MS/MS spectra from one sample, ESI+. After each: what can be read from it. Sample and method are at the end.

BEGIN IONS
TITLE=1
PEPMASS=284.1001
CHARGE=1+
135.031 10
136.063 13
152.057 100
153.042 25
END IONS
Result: Likely formula C10H13N5O5 ([M+H]+, ion C10H14N5O5+). Likely class: Purine nucleosides. Eluted at 0.4 min.
Chance of each structure for C10H13N5O5 [M+H]+: Guanosine, Nc1nc2c(ncn2C2OC(CO)C(O)C2O)c(=O)[nH]1 0.43; other 0.57
Annotated peaks: 135.031 C5H3N4O+; 136.063 C5H6N5+; 152.057 C5H6N5O+; 153.042 C5H5N4O2+

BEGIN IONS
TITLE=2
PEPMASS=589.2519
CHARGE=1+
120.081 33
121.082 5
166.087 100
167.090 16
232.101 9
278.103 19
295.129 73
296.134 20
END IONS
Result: The ion is C28H37N4O10+. Eluted at 1.5 min.
Annotated peaks: 120.081 C8H10N+; 166.087 C9H12NO2+; 295.129 C14H19N2O5+

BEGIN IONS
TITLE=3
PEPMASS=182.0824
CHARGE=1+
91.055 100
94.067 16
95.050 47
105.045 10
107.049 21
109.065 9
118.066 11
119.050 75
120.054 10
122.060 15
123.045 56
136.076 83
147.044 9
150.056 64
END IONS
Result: The ion is C9H12NO3+. Likely class: Carboxylic acids and derivatives. Eluted at 0.4 min.
Annotated peaks: 91.055 C7H7+; 95.050 C6H7O+; 107.049 C7H7O+; 109.065 C7H9O+; 118.066 C8H8N+; 119.050 C8H7O+; 123.045 C7H7O2+; 136.076 C8H10NO+; 150.056 C8H8NO2+

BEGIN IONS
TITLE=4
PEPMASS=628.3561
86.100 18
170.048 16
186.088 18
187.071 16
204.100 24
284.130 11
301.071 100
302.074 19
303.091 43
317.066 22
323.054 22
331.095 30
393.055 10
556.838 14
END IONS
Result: Unassigned. Eluted at 4.1 min.

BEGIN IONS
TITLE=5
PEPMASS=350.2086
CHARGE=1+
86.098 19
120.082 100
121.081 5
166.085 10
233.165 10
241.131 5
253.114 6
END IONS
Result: Likely formula C18H27N3O4 ([M+H]+, ion C18H28N3O4+). Eluted at 3.3 min.
Chance of each structure for C18H27N3O4 [M+H]+: Phe-Leu-Ala, CC(C)CC(NC(=O)C(N)Cc1ccccc1)C(=O)NC(C)C(=O)O 0.14; Phe-Ala-Ile, CCC(C)C(NC(=O)C(C)NC(=O)C(N)Cc1ccccc1)C(=O)O 0.07; Phe-Ile-Ala, CCC(C)C(NC(=O)C(N)Cc1ccccc1)C(=O)NC(C)C(=O)O 0.06; other 0.73
Annotated peaks: 86.098 C5H12N+; 120.082 C8H10N+; 233.165 C14H21N2O+

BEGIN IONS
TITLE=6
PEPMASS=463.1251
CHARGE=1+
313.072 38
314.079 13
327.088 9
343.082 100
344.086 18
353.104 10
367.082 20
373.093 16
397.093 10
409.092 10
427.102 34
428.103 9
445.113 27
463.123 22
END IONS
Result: The ion is C22H23O11+. Eluted at 3.9 min.
Annotated peaks: 313.072 C17H13O6+; 327.088 C18H15O6+; 343.082 C18H15O7+; 353.104 C20H17O6+; 367.082 C20H15O7+; 373.093 C19H17O8+; 397.093 C21H17O8+; 445.113 C22H21O10+; 463.123 C22H23O11+ precursor

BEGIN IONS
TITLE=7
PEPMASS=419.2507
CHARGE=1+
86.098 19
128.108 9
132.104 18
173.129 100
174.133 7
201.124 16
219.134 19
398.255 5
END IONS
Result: Likely formula C18H34N4O7 ([M+H]+, ion C18H35N4O7+). Eluted at 3.6 min.
Chance of each structure for C18H34N4O7 [M+H]+: CC(C)CC(NC(=O)C(CO)NC(=O)C(CC(C)C)NC(=O)C(N)CO)C(=O)O (in silico) 0.04; CCC(C)C(NC(=O)C(N)CO)C(=O)NC(CO)C(=O)NC(CC(C)C)C(=O)O (in silico) 0.03; CCC(C)C(NC(=O)C(CO)NC(=O)C(NC(=O)C(N)CO)C(C)CC)C(=O)O (in silico) 0.03; other 0.90
Annotated peaks: 86.098 C5H12N+; 128.108 C7H14NO+; 132.104 C6H14NO2+; 173.129 C8H17N2O2+; 201.124 C9H17N2O3+

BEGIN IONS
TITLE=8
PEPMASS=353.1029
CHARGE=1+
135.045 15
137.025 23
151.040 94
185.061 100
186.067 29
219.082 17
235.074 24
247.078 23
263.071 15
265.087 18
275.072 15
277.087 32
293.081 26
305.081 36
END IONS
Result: The ion is C20H17O6+. Eluted at 4.2 min.
Annotated peaks: 135.045 C8H7O2+; 137.025 C7H5O3+; 151.040 C8H7O3+; 185.061 C12H9O2+; 219.082 C16H11O+; 247.078 C17H11O2+; 263.071 C17H11O3+; 265.087 C17H13O3+; 275.072 C18H11O3+; 277.087 C18H13O3+; 293.081 C18H13O4+; 305.081 C19H13O4+

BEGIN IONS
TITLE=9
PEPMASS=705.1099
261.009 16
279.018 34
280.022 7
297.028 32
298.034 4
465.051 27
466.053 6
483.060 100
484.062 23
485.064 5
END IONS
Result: Unknown. Eluted at 2.8 min.

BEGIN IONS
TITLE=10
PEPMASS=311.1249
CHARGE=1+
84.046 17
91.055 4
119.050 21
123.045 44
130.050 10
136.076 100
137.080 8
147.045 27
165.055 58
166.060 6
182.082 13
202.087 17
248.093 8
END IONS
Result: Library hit: Glutamyltyrosine; C14H18N2O6; [M+H]+; NC(CCC(O)=NC(Cc1ccc(O)cc1)C(=O)O)C(=O)O. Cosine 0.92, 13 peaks. Eluted at 0.5 min.
Annotated peaks: 91.055 C7H7+ benzyl/tropylium; 119.050 C8H7O+; 123.045 C7H7O2+; 130.050 C5H8NO3+; 136.076 C8H10NO+ tyrosine immonium; 147.045 C9H7O2+; 165.055 C9H9O3+ (piece *C(Cc1ccc(O)cc1)C(=O)O); 182.082 C9H12NO3+; 202.087 C12H12NO2+; 248.093 C13H14NO4+

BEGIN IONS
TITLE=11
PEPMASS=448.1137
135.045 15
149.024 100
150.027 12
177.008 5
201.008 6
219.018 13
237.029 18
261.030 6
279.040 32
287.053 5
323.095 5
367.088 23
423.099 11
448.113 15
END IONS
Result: No confident match or formula. Eluted at 4.0 min.

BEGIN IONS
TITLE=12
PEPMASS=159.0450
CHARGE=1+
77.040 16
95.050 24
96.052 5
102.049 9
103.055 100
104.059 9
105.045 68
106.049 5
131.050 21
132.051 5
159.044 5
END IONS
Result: The ion is C10H7O2+. Possibly formed in the source. Eluted at 2.8 min.
Annotated peaks: 77.040 C6H5+; 103.055 C8H7+; 131.050 C9H7O+; 159.044 C10H7O2+ precursor

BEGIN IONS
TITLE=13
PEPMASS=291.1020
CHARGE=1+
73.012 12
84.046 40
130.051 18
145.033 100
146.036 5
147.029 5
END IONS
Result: C11H18N2O5S, seen as [M+H]+. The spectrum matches Glutamyl-S-allylcysteine, C=CCSCC(NC(=O)CCC(N)C(=O)O)C(=O)O (MSI level 2). Isomers are not excluded. Eluted at 0.7 min.
Annotated peaks: 84.046 C4H6NO+; 130.051 C5H8NO3+ (piece *C(=O)CCC(N)C(=O)O); 145.033 C6H9O2S+ (piece *C(CSCC=C)C(=O)O)

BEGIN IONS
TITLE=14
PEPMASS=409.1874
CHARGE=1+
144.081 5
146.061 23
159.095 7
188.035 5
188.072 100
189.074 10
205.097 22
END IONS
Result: The ion is C22H25N4O4+. Eluted at 0.9 min.
Chance of each structure for C11H12N2O2 [2M+H]+: Tryptophan, NC(Cc1c[nH]c2ccccc12)C(=O)O 0.30; other 0.70
Annotated peaks: 146.061 C9H8NO+; 188.035 C10H6NO3+; 188.072 C11H10NO2+

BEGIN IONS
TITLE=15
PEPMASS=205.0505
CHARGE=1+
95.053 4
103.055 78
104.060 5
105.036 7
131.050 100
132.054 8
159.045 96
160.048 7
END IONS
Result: Likely formula C11H8O4 ([M+H]+, ion C11H9O4+). Eluted at 2.9 min.
Chance of each structure for C11H8O4 [M+H]+: 2-(2-oxochromen-8-yl)acetic acid, O=C(O)Cc1cccc2ccc(=O)oc12 0.35; 2-(1-oxoisochromen-3-yl)acetic acid, O=C(O)Cc1cc2ccccc2c(=O)o1 0.04; Spirodilactone, O=C1CCC2(O1)OC(=O)c1ccccc12 0.03; other 0.58
Annotated peaks: 103.055 C8H7+; 131.050 C9H7O+; 159.045 C10H7O2+

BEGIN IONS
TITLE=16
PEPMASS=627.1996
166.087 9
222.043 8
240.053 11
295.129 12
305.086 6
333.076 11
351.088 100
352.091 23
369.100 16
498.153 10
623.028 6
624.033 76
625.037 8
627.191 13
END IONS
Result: No confident match or formula. Eluted at 1.5 min.

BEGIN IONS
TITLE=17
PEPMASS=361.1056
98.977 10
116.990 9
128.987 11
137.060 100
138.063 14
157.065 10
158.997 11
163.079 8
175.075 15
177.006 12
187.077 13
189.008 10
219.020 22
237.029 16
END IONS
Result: Not annotated. Eluted at 3.8 min.

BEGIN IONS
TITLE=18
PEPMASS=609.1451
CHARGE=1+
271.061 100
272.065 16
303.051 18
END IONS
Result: The ion is C27H29O16+. Eluted at 3.8 min.
Annotated peaks: 271.061 C15H11O5+; 303.051 C15H11O7+

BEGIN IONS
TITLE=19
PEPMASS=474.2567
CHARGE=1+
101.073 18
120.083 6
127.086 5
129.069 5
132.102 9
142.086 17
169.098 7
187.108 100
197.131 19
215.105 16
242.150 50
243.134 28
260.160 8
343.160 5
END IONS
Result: Likely formula C20H35N5O8 ([M+H]+, ion C20H36N5O8+). Eluted at 3.3 min.
Annotated peaks: 132.102 C6H14NO2+; 142.086 C7H12NO2+; 169.098 C8H13N2O2+; 187.108 C8H15N2O3+; 215.105 C9H15N2O4+; 242.150 C11H20N3O3+; 243.134 C11H19N2O4+

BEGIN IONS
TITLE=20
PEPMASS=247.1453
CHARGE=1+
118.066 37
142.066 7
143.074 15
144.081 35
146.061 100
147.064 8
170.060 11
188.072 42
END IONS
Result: The ion is C14H19N2O2+. Eluted at 1.4 min.
Annotated peaks: 118.066 C8H8N+; 142.066 C10H8N+; 143.074 C10H9N+•; 144.081 C10H10N+; 146.061 C9H8NO+; 170.060 C11H8NO+; 188.072 C11H10NO2+

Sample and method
Source given for the study: food metagenome
Instrument: maXis
Study design: Untargeted metabolomics of a plate of diverse complex foods from the Global FoodOmics project, extracted with ethanol. The runs cover many different foods with no controlled comparison, plus solvent blanks and a standard mix.
Preparation in this study: Standard ethanol extraction of food; C18 reversed-phase UHPLC, Bruker maXis Impact, positive polarity LC-MS/MS.
Method: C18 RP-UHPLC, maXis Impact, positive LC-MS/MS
Material: Hummus
Extract: ethanol
Project: GFOP - Food - Plate13 complex
MassIVE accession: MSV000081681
